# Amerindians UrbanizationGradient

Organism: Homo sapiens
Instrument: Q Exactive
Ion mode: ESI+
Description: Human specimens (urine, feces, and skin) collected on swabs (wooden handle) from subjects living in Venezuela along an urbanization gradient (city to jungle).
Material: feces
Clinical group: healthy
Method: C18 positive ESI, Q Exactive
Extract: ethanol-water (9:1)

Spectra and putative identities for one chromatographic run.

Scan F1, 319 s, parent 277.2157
67.055 (45, C5H7+), 69.070 (42, C5H9+), 79.054 (43, C6H7+ loss of C12H22O2), 81.070 (65, C6H9+ loss of C12H20O2), 93.070 (83, C7H9+ loss of C11H20O2), 95.086 (40, C7H11+ loss of C11H18O2), 107.086 (50, C8H11+ loss of C10H18O2), 135.117 (33), 151.112 (33, C10H15O+ loss of C8H14O), 277.216 (100, precursor)
ID: Composition C18H29O2+; not identified further. May be an in-source fragment.

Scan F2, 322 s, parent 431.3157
95.086 (16, C7H11+), 149.096 (25, C10H13O+), 150.100 (13), 151.075 (100, C9H11O2+), 166.053 (20), 191.107 (34, C12H15O2+), 205.122 (12, C13H17O2+), 253.195 (14, C19H25+ loss of C8H18O4), 271.205 (45, C19H27O+ loss of C8H16O3), 287.200 (19, C19H27O2+ loss of C8H16O2)
ID: Composition C27H43O4+; not identified further.

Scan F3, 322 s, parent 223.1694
81.070 (55, C6H9+ loss of C8H14O2), 93.070 (73, C7H9+ loss of C7H14O2), 95.086 (83, C7H11+ loss of C7H12O2), 107.086 (71, C8H11+ loss of C6H12O2), 109.101 (69, C8H13+ loss of C6H10O2), 121.101 (45), 163.148 (100, C12H19+ loss of C2H4O2), 187.148 (75, C14H19+ loss of 2 H2O), 205.159 (79, C14H21O+ loss of H2O), 223.170 (42, precursor)
ID: Composition C14H23O2+; not identified further.

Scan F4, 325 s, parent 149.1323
67.055 (9, C5H7+ loss of C6H10), 69.070 (9, C5H9+ loss of C6H8), 79.054 (15, C6H7+ loss of C5H10), 81.070 (30, C6H9+ loss of C5H8), 91.054 (5, C7H7+ loss of C4H10), 93.070 (58, C7H9+ loss of C4H8), 95.086 (5, C7H11+ loss of C4H6), 107.086 (49, C8H11+ loss of C3H6), 121.101 (27), 149.133 (100, precursor)
ID: Composition C11H17+; not identified further. May be an in-source fragment.

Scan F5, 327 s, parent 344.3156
60.045 (84, C2H6NO+), 67.055 (18, C5H7+), 70.065 (17, C4H8N+), 81.070 (25, C6H9+), 95.086 (31, C7H11+), 266.284 (90, C18H36N+ loss of C2H6O3), 284.294 (48, C18H38NO+ loss of C2H4O2), 308.294 (28, C20H38NO+ loss of 2 H2O), 326.305 (100, C20H40NO2+ loss of H2O), 344.315 (41, precursor)
ID: Lipid Cer 20:0;O2 (C20H41NO3, [M+H]+); chains and positions are not fixed.

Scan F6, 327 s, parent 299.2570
57.070 (99, C4H9+), 69.070 (60, C5H9+), 71.086 (100, C5H11+), 81.070 (95, C6H9+), 83.086 (69, C6H11+), 95.086 (58, C7H11+), 97.101 (72, C7H13+), 109.101 (44, C8H13+ loss of C10H22O3), 123.117 (49, C9H15+ loss of C9H20O3), 141.127 (87, C9H17O+ loss of C9H18O2)
ID: Composition C18H35O3+; not identified further. Class: Fatty Acyls.

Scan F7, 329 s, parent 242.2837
57.070 (56, C4H9+ loss of C12H27N), 69.070 (6, C5H9+ loss of C11H27N), 71.086 (39, C5H11+ loss of C11H25N), 74.060 (6), 83.086 (4, C6H11+ loss of C10H25N), 85.101 (24, C6H13+ loss of C10H23N), 88.076 (28), 102.091 (19), 116.107 (7), 242.285 (100, precursor)
ID: Composition C16H36N+; not identified further. Class: Organonitrogen compounds.

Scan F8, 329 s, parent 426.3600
60.081 (14, C3H10N+), 85.029 (100, C4H5O2+), 144.102 (3), 165.091 (4), 410.305 (4), 426.358 (45, precursor)
ID: Composition C25H48NO4+; not identified further. Class: Fatty Acyls.

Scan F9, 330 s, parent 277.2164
67.055 (35, C5H7+), 79.054 (38, C6H7+ loss of C12H22O2), 81.070 (52, C6H9+ loss of C12H20O2), 93.070 (76, C7H9+ loss of C11H20O2), 95.086 (47, C7H11+ loss of C11H18O2), 107.086 (53, C8H11+ loss of C10H18O2), 121.101 (55), 133.101 (29, C10H13+ loss of C8H16O2), 135.117 (49), 277.216 (100, precursor)
ID: Composition C18H29O2+; not identified further.

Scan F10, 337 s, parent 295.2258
67.055 (53, C5H7+), 69.070 (44, C5H9+), 71.086 (52, C5H11+), 81.070 (76, C6H9+), 93.070 (66, C7H9+), 95.086 (55, C7H11+), 107.086 (48, C8H11+ loss of C10H20O3), 151.112 (56, C10H15O+ loss of C8H16O2), 179.143 (45, C12H19O+ loss of C6H12O2), 277.216 (100, C18H29O2+ loss of H2O)
ID: [M+H]+ of FA 18:3;O, C18H30O3; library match, given at the level the spectrum supports. Class: fatty acid.

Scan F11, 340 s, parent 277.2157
67.055 (35, C5H7+), 69.070 (27, C5H9+), 79.054 (37, C6H7+ loss of C12H22O2), 81.070 (60, C6H9+ loss of C12H20O2), 93.070 (75, C7H9+ loss of C11H20O2), 95.086 (41, C7H11+ loss of C11H18O2), 107.086 (49, C8H11+ loss of C10H18O2), 121.101 (39), 135.117 (38), 277.216 (100, precursor)
ID: Composition C18H29O2+; not identified further. Co-elutes with F10, which gives this ion as a fragment: possibly formed in the source.

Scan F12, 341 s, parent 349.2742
69.070 (4, C5H9+), 81.070 (6, C6H9+), 95.086 (7, C7H11+), 107.085 (4, C8H11+), 123.080 (22, C8H11O+), 179.143 (66, C12H19O+ loss of C10H18O2), 224.128 (7), 293.211 (14, C18H29O3+ loss of C4H8), 331.264 (6, C22H35O2+ loss of H2O), 349.274 (100, precursor)
ID: Likely formula C22H36O3 ([M+H]+, ion C22H37O3+).
Chance of each structure for C22H36O3 [M+H]+: 12,15-Epoxy-13,14-dimethyleicosa-10,12,14-trienoic acid, CCCCCc1oc(C=CCCCCCCCCC(=O)O)c(C)c1C 38% | not listed 62%

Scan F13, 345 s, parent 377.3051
69.070 (9, C5H9+), 81.070 (9, C6H9+), 95.086 (8, C7H11+), 107.085 (5, C8H11+), 109.101 (5, C8H13+), 123.080 (21, C8H11O+), 179.143 (50, C12H19O+ loss of C12H22O2), 321.242 (7, C20H33O3+ loss of C4H8), 331.263 (10, C22H35O2+ loss of C2H6O), 377.305 (100, precursor)
ID: Likely formula C24H40O3 ([M+H]+, ion C24H41O3+). Class: Fatty Acyls.
Chance of each structure for C24H40O3 [M+H]+: CCCCCc1oc(C=CCCCCCCCCC(=O)OCC)c(C)c1C (in silico) 16% | not listed 84%

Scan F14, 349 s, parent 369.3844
57.070 (4, C4H9+), 69.070 (5, C5H9+), 71.086 (4), 86.097 (100, C5H12N+), 95.086 (4), 103.123 (9, C5H15N2+), 352.357 (19, C23H46NO+ loss of NH3), 369.384 (91, precursor)
ID: Likely formula C23H48N2O ([M+H]+, ion C23H49N2O+). Class: Fatty Acyls.
Chance of each structure for C23H48N2O [M+H]+: N-(5-aminopentyl)octadecanamide, CCCCCCCCCCCCCCCCCC(=O)NCCCCCN (in silico) 12% | not listed 88%

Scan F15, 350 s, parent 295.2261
67.055 (50, C5H7+), 71.086 (41, C5H11+), 81.070 (61, C6H9+), 93.070 (59, C7H9+), 95.086 (42, C7H11+), 107.086 (47, C8H11+ loss of C10H20O3), 135.117 (37), 151.112 (69, C10H15O+ loss of C8H16O2), 179.143 (44, C12H19O+ loss of C6H12O2), 277.216 (100, C18H29O2+ loss of H2O)
ID: Composition C18H31O3+; not identified further. Class: Fatty Acyls.

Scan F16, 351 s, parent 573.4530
67.055 (72, C5H7+), 69.070 (34, C5H9+), 81.070 (100, C6H9+), 83.086 (35, C6H11+), 93.070 (49, C7H9+), 95.086 (95, C7H11+), 107.086 (44, C8H11+), 109.101 (55, C8H13+), 121.101 (47), 277.216 (66, C18H29O2+)
ID: Level 3: related to the [M+H]+ ion of 4,5,9,9,13,20,20-heptamethyl-24-oxahexacyclo[17.3.2.0<1,18>.0<4,17>.0<5,14>.0< 8,13>]tetracos-10-yl acetate, CC(=O)OC1CCC2(C)C(CCC3(C)C2CCC2C4C5OCC4(CCC5(C)C)CCC23C)C1(C)C, with +C4H8O2 (+88.0524 Da). That gives C36H60O5 ([M+H]+). The scaffold is a hypothesis.

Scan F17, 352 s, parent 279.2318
67.055 (74, C5H7+), 81.070 (100, C6H9+ loss of C12H22O2), 93.070 (13, C7H9+ loss of C11H22O2), 95.086 (97, C7H11+ loss of C11H20O2), 107.086 (13, C8H11+ loss of C10H20O2), 109.101 (39, C8H13+ loss of C10H18O2), 123.117 (22, C9H15+ loss of C9H16O2), 135.117 (13), 137.132 (18, C10H17+ loss of C8H14O2), 279.232 (34, precursor)
ID: Composition C18H31O2+; not identified further. Class: Fatty Acyls.

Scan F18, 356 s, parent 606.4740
67.055 (27, C5H7+), 81.070 (44, C6H9+), 87.044 (20, C4H7O2+), 93.070 (28, C7H9+), 95.086 (38, C7H11+), 107.086 (20, C8H11+), 109.101 (27, C8H13+), 135.117 (20), 277.216 (100, C18H29O2+), 295.226 (28, C18H31O3+)
ID: C36H64NO6+ fits the precursor and fragments; [M+NH4]+ of C36H60O6. Structure not assigned.

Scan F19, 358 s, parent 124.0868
54.034 (4, C3H4N+ loss of C3H6N2), 56.050 (5, C3H6N+ loss of C3H4N2), 81.045 (21, C4H5N2+ loss of C2H5N), 82.053 (30), 83.061 (20, C4H7N2+ loss of C2H3N), 84.045 (3), 95.060 (2, C5H7N2+ loss of CH3N), 96.068 (4), 107.060 (3, C6H7N2+ loss of NH3), 124.087 (100, precursor)
ID: Composition C6H10N3+; not identified further.

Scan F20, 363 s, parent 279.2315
67.055 (69, C5H7+), 69.070 (13, C5H9+), 81.070 (100, C6H9+ loss of C12H22O2), 93.070 (16, C7H9+ loss of C11H22O2), 95.086 (92, C7H11+ loss of C11H20O2), 109.101 (35, C8H13+ loss of C10H18O2), 121.101 (13), 123.117 (20, C9H15+ loss of C9H16O2), 137.132 (20, C10H17+ loss of C8H14O2), 279.232 (26, precursor)
ID: Composition C18H31O2+; not identified further. Class: Fatty Acyls.

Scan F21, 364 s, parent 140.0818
57.045 (6, C2H5N2+ loss of C4H5NO), 58.029 (14, C2H4NO+ loss of C4H6N2), 71.061 (4), 95.060 (6, C5H7N2+ loss of CH3NO), 97.064 (5), 98.071 (100, C4H8N3+ loss of C2H2O), 99.055 (38, C4H7N2O+ loss of C2H3N), 122.071 (62, C6H8N3+ loss of H2O), 140.082 (67, precursor)
ID: Composition C6H10N3O+; not identified further. Class: Organonitrogen compounds.

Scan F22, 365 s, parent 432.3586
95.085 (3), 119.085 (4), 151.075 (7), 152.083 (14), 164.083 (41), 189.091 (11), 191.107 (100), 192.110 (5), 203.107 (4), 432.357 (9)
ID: Not annotated.

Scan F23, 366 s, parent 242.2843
57.070 (34, C4H9+ loss of C12H27N), 71.086 (26, C5H11+ loss of C11H25N), 81.070 (2), 85.065 (1), 85.101 (15, C6H13+ loss of C10H23N), 95.085 (2), 109.101 (1), 161.082 (1), 202.109 (2), 242.284 (100, precursor)
ID: Composition C16H36N+; not identified further. Class: Organonitrogen compounds.

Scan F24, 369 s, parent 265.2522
69.070 (54, C5H9+ loss of C13H24O), 81.070 (53, C6H9+ loss of C12H24O), 83.086 (45, C6H11+ loss of C12H22O), 95.086 (55, C7H11+ loss of C11H22O), 97.101 (35, C7H13+ loss of C11H20O), 109.101 (33, C8H13+ loss of C10H20O), 121.101 (36), 135.117 (33), 247.242 (40, C18H31+ loss of H2O), 265.252 (100, precursor)
ID: Composition C18H33O+; not identified further. Class: Fatty Acyls.

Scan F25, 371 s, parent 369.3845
57.070 (3), 69.070 (5, C5H9+), 71.086 (4), 86.097 (100, C5H12N+), 95.086 (4), 103.123 (10, C5H15N2+), 130.065 (23), 131.069 (4), 352.358 (22, C23H46NO+ loss of NH3), 369.384 (92, precursor)
ID: Likely formula C23H48N2O ([M+H]+, ion C23H49N2O+). Class: Fatty Acyls.
Chance of each structure for C23H48N2O [M+H]+: N-(5-aminopentyl)octadecanamide, CCCCCCCCCCCCCCCCCC(=O)NCCCCCN (in silico) 12% | not listed 88%

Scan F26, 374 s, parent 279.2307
67.055 (61, C5H7+), 81.070 (100, C6H9+ loss of C12H22O2), 93.070 (16, C7H9+ loss of C11H22O2), 95.086 (95, C7H11+ loss of C11H20O2), 109.101 (44, C8H13+ loss of C10H18O2), 121.101 (14), 123.117 (23, C9H15+ loss of C9H16O2), 137.133 (17, C10H17+ loss of C8H14O2), 173.132 (16), 279.232 (34, precursor)
ID: Composition C18H31O2+; not identified further. Class: Fatty Acyls.

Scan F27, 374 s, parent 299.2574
57.070 (100, C4H9+), 69.070 (50, C5H9+), 71.086 (83, C5H11+), 81.070 (72, C6H9+), 83.086 (49, C6H11+), 95.086 (67, C7H11+), 97.101 (41, C7H13+), 109.101 (43, C8H13+ loss of C10H22O3), 141.127 (52, C9H17O+ loss of C9H18O2), 299.258 (59, precursor)
ID: Composition C18H35O3+; not identified further. Class: Fatty Acyls.

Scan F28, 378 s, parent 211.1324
55.055 (32, C4H7+ loss of C8H12O3), 85.065 (92, C5H9O+ loss of C7H10O2), 99.044 (100, C5H7O2+ loss of C7H12O), 101.060 (47, C5H9O2+ loss of C7H10O), 105.070 (28, C8H9+ loss of C4H10O3), 113.060 (63, C6H9O2+ loss of C6H10O), 133.101 (67, C10H13+ loss of C2H6O3), 147.117 (27, C11H15+ loss of CH2O2 + H2O), 175.112 (37, C12H15O+ loss of 2 H2O), 193.122 (23, C12H17O2+ loss of H2O)
ID: Composition C12H19O3+; not identified further.

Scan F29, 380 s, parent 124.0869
54.034 (4, C3H4N+ loss of C3H6N2), 56.050 (5, C3H6N+ loss of C3H4N2), 81.045 (24, C4H5N2+ loss of C2H5N), 82.053 (25), 83.061 (24, C4H7N2+ loss of C2H3N), 84.044 (2), 95.060 (2, C5H7N2+ loss of CH3N), 96.068 (3), 107.060 (3, C6H7N2+ loss of NH3), 124.087 (100, precursor)
ID: Composition C6H10N3+; not identified further.

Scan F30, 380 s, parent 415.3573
57.070 (7, C4H9+), 71.086 (5, C5H11+), 95.086 (4), 119.086 (4), 151.075 (100, C9H11O2+), 165.091 (5, C10H13O2+), 177.091 (32, C11H13O2+), 191.107 (25, C12H15O2+), 205.122 (17, C13H17O2+), 415.359 (5, precursor)
ID: Composition C28H47O2+; not identified further.
Chance of each structure for C28H46O2 [M+H]+: CC(C)=CCCC(C)CCCC(C)CCCC1(C)CCc2cc(O)c(C)c(C)c2O1 15% | CC(C)=CCCC(C)CCCC(C)CCCC1(C)CCc2c(C)c(O)cc(C)c2O1 7% | not listed 78%

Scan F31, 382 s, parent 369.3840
57.070 (4), 69.070 (5, C5H9+), 71.086 (3), 86.097 (100, C5H12N+), 103.123 (10, C5H15N2+), 352.357 (21, C23H46NO+ loss of NH3), 369.384 (94, precursor)
ID: Likely formula C23H48N2O ([M+H]+, ion C23H49N2O+). Class: Fatty Acyls.
Chance of each structure for C23H48N2O [M+H]+: N-(5-aminopentyl)octadecanamide, CCCCCCCCCCCCCCCCCC(=O)NCCCCCN (in silico) 12% | not listed 88%

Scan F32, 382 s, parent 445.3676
57.070 (10, C4H9+), 69.070 (11, C5H9+), 71.086 (8, C5H11+), 83.086 (8, C6H11+), 95.086 (8, C7H11+), 139.075 (13, C8H11O2+), 151.076 (7, C9H11O2+), 165.091 (16, C10H13O2+), 179.070 (100, C10H11O3+), 203.107 (6, C13H15O2+)
ID: Composition C29H49O3+; not identified further. Class: Prenol lipids.

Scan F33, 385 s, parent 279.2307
67.055 (72, C5H7+), 81.070 (100, C6H9+ loss of C12H22O2), 93.070 (13, C7H9+ loss of C11H22O2), 95.086 (96, C7H11+ loss of C11H20O2), 107.086 (14, C8H11+ loss of C10H20O2), 109.101 (38, C8H13+ loss of C10H18O2), 123.117 (22, C9H15+ loss of C9H16O2), 137.132 (16, C10H17+ loss of C8H14O2), 173.133 (13), 279.232 (30, precursor)
ID: Composition C18H31O2+; not identified further. Class: Fatty Acyls.

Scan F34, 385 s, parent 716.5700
60.045 (25, C2H6NO+), 81.070 (29, C6H9+), 95.086 (30, C7H11+), 121.101 (28), 135.117 (21), 264.268 (25, C18H34N+), 282.279 (36, C18H36NO+), 306.278 (28, C20H36NO+), 536.504 (100, C34H66NO3+ loss of C6H12O6), 554.516 (21, C34H68NO4+ loss of C6H10O5)
ID: Lipid HexCer 34:0;O4 (C40H79NO10, [M+H-H2O]+); chains and positions are not fixed.

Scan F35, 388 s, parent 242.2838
57.070 (42, C4H9+ loss of C12H27N), 71.086 (30, C5H11+ loss of C11H25N), 81.070 (2), 85.101 (17, C6H13+ loss of C10H23N), 114.956 (6), 132.967 (2), 178.959 (14), 201.975 (2), 202.107 (2), 242.284 (100, precursor)
ID: Composition C16H36N+; not identified further. Class: Organonitrogen compounds.

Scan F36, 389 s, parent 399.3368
144.084 (2), 173.107 (2, C11H13N2+), 187.123 (8, C12H15N2+), 199.123 (5, C13H15N2+), 200.131 (1, C13H16N2+•), 217.134 (12, C13H17N2O+ loss of C13H26), 354.303 (7, C24H38N2+•), 369.327 (6, C25H41N2+ loss of CH2O), 381.327 (14, C26H41N2+ loss of H2O), 399.337 (100, precursor)
ID: Ion formula probably C26H43N2O+.

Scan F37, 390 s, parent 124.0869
54.034 (2, C3H4N+ loss of C3H6N2), 56.050 (3, C3H6N+ loss of C3H4N2), 81.045 (12, C4H5N2+ loss of C2H5N), 81.070 (1), 82.053 (14), 83.061 (15, C4H7N2+ loss of C2H3N), 84.044 (2), 96.068 (2), 107.060 (2, C6H7N2+ loss of NH3), 124.087 (100, precursor)
ID: Composition C6H10N3+; not identified further.

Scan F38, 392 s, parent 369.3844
57.070 (4), 69.070 (4, C5H9+), 71.086 (4), 86.097 (100, C5H12N+), 95.086 (4, C7H11+), 103.123 (9, C5H15N2+), 309.279 (3), 352.358 (20, C23H46NO+ loss of NH3), 369.384 (88, precursor)
ID: Likely formula C23H48N2O ([M+H]+, ion C23H49N2O+).
